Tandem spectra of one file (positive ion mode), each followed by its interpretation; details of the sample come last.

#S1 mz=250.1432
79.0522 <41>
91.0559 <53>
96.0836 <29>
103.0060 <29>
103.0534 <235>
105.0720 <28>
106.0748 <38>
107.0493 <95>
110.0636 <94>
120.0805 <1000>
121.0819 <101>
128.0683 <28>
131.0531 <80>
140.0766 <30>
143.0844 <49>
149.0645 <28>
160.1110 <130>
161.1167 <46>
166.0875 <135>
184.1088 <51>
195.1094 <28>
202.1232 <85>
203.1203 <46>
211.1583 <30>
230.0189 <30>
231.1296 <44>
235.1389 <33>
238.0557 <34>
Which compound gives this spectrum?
Composition C14H20NO3+; not identified further. Class: Carboxylic acids and derivatives. Elutes at 4.4 min.
Peaks:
  91.0559 C7H7+
  103.0534 C8H7+
  107.0493 C7H7O+
  120.0805 C8H10N+
  143.0844 C11H11+
  160.1110 C11H14N+ (loss of C3H6O3)
  166.0875 C9H12NO2+ (loss of C5H8O)
  202.1232 C13H16NO+ (loss of CH4O2)

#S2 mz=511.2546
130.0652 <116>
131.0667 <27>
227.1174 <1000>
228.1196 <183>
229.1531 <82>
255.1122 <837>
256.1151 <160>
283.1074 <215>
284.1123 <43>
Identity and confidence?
Ion C27H35N4O6+, likely [M+H]+ of C27H34N4O6; structure open. Elutes at 4.4 min.
Peaks:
  130.0652 C9H8N+
  227.1174 C14H15N2O+
  229.1531 C11H21N2O3+
  255.1122 C15H15N2O2+
  283.1074 C16H15N2O3+

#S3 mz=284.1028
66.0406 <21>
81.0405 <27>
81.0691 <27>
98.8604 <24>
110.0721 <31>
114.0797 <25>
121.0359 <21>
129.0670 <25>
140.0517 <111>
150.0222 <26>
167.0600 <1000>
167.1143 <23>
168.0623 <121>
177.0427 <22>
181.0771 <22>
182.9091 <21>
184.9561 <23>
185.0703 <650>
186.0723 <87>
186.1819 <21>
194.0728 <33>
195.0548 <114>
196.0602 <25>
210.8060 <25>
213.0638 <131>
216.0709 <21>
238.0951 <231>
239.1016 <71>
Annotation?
Ion C15H14N3O3+, likely [M+H]+ of C15H13N3O3; structure open. Elutes at 4.9 min.
Peaks:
  167.0600 C11H7N2+
  185.0703 C11H9N2O+ (loss of C4H5NO2)
  195.0548 C12H7N2O+ (loss of C3H7NO2)
  213.0638 C12H9N2O2+ (loss of C3H5NO)
  238.0951 C14H12N3O+ (loss of CH2O2)
Ranked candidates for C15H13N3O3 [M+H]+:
  2-(9H-pyrido[3,4-b]indole-3-carbonylamino)propanoic acid, CC(NC(=O)c1cc2c(cn1)[nH]c1ccccc12)C(=O)O 51%
  CC(NC(=O)c1nccc2c1[nH]c1ccccc12)C(=O)O (in silico) 8%
  none of these 41%

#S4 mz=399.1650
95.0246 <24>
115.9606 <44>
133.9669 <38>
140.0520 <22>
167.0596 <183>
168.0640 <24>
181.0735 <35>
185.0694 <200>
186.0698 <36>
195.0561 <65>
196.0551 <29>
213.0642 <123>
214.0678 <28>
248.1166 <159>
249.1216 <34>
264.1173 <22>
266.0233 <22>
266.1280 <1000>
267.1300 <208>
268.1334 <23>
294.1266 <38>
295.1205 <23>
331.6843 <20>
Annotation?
Ion C20H23N4O5+, likely [M+H]+ of C20H22N4O5; structure open. Elutes at 5.0 min.
Peaks:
  167.0596 C11H7N2+
  185.0694 C11H9N2O+
  195.0561 C12H7N2O+
  248.1166 C16H14N3+
  266.1280 C16H16N3O+
Ranked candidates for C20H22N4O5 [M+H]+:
  CC(C)C(NC(=O)c1cc2c(cn1)[nH]c1ccccc12)C(=O)NC(CO)C(=O)O (in silico) 20%
  none of these 80%

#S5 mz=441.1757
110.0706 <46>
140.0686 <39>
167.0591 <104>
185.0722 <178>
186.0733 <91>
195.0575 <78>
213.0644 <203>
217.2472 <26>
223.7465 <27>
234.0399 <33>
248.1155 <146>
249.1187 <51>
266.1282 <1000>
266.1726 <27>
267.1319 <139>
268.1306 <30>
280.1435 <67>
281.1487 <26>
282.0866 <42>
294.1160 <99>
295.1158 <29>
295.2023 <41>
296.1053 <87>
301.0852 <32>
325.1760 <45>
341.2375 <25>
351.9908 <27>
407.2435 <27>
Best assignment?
Ion C22H25N4O6+, likely [M+H]+ of C22H24N4O6; structure open. Class: Carboxylic acids and derivatives. Elutes at 5.0 min.
Peaks:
  110.0706 C5H8N3+
  167.0591 C11H7N2+
  185.0722 C11H9N2O+
  186.0733 C3H12N3O6+
  195.0575 C12H7N2O+
  266.1282 C16H16N3O+
  280.1435 C17H18N3O+
  282.0866 C15H12N3O3+
Ranked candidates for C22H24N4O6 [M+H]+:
  CC(C)C(NC(=O)c1cc2c(cn1)[nH]c1ccccc12)C(=O)NC(CCC(=O)O)C(=O)O (in silico) 22%
  none of these 78%

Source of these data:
Source given for the study: environmental samples
Acquired on: maXis
Study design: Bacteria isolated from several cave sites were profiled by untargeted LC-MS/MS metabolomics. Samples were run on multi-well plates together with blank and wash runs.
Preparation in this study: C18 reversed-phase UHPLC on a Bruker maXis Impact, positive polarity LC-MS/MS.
Material: bacterial isolate
Setting: cave
Title: Cave Bacteria Metabolic Profiling
